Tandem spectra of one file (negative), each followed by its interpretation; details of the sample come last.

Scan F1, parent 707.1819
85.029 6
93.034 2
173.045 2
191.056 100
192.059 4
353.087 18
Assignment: Fragments: 191.056 C7H11O6-, 85.029 C4H5O2-. The ion is C32H35O18-. Class: Organooxygen compounds. CE 27.5.
Structure candidates for C16H18O9 [2M-H]-, most likely first: Chlorogenic Acid, O=C(C=Cc1ccc(O)c(O)c1)OC1CC(O)(C(=O)O)CC(O)C1O (0.30); not listed (0.70)

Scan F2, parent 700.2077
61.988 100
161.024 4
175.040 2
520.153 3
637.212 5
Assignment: Precursor ion composition C29H33F3N5O12-; no structure assigned. CE 27.5.

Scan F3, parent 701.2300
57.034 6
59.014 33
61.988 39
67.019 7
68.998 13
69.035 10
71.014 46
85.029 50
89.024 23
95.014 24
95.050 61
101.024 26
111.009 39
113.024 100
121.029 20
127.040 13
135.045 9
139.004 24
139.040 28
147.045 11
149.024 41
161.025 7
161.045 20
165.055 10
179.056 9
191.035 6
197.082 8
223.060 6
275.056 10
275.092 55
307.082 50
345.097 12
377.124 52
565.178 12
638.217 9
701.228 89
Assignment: Peaks explained: 113.024 C5H5O3-, 95.050 C6H7O-. The ion is C31H41O18-. Class: Prenol lipids. CE 27.5.

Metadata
Species named by the depositors: Osmanthus fragrans
Instrument: Q Exactive
Title: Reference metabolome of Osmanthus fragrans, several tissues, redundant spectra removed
